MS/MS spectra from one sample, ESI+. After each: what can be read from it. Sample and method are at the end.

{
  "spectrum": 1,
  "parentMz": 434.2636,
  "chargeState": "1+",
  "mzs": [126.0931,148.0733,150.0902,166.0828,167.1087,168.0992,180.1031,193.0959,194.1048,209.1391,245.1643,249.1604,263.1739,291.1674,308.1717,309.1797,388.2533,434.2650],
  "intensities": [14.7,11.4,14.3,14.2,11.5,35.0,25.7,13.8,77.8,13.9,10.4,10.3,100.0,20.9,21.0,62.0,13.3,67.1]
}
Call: The ion is C23H36N3O5+. RT 4.0 min.
Fragment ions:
  434.2650 C23H36N3O5+ precursor
  309.1797 C16H25N2O4+
  308.1717 C16H24N2O4+•
  263.1739 C15H23N2O2+
  249.1604 C14H21N2O2+
  245.1643 C15H21N2O+
  194.1048 C10H14N2O2+•
  193.0959 C10H13N2O2+
  150.0902 C9H12NO+

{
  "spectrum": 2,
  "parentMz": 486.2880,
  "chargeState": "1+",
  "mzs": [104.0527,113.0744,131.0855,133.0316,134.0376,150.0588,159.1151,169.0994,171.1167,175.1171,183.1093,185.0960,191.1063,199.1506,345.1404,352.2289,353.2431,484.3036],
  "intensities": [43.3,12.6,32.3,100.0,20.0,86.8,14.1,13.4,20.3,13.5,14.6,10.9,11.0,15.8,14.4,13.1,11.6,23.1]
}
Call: The ion is C25H44NO6S+. Likely class: Carboxylic acids and derivatives. RT 4.1 min.
Fragment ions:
  352.2289 C20H34NO2S+
  199.1506 C12H23S+
  191.1063 C12H15O2+
  185.0960 C13H13O+
  171.1167 C13H15+
  150.0588 C5H12NO2S+
  133.0316 C5H9O2S+
  131.0855 C10H11+
  104.0527 C4H10NS+

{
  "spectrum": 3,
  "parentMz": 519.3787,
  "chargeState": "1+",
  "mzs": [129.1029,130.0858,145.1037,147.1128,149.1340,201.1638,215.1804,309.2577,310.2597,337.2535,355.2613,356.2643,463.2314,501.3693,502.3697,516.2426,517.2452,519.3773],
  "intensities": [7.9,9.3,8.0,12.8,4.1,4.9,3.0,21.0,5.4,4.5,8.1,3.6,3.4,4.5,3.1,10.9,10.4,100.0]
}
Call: The ion is C30H51N2O5+. RT 4.5 min.
Fragment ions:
  519.3773 C30H51N2O5+ precursor
  501.3693 C30H49N2O4+ loss of H2O
  355.2613 C24H35O2+
  309.2577 C23H33+
  201.1638 C15H21+
  147.1128 C6H15N2O2+
  130.0858 C6H12NO2+
  129.1029 C6H13N2O+
Candidates, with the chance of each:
  CC(CCC(=O)NC(CCCCN)C(=O)O)C12CCC3C4C(O)CC5CC(O)CCC5(C)C4CCC31C2 as [M+H]+ (0.08)
  Lys-bMCA, CC(CCC(=O)NC(CCCCN)C(=O)O)C1CCC2C3C(O)C(O)C4CC(O)CCC4(C)C3CCC12C as [M+H-H2O]+ (in silico) (0.04)
  CC(CCC(=O)NC(CCCCN)C(=O)O)C1CCC2C3C(O)CC4CC(=O)CCC4(C)C3CCC12C as [M+H]+ (in silico) (0.03)
  something else (0.85)

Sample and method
Sample origin: Mus musculus
Acquired on: impact
Run details: material: caecum tissue; method: C18 RP-UHPLC, Bruker Maxis Impact, positive ESI; extract: methanol-water (1:1); health: healthy
Dataset: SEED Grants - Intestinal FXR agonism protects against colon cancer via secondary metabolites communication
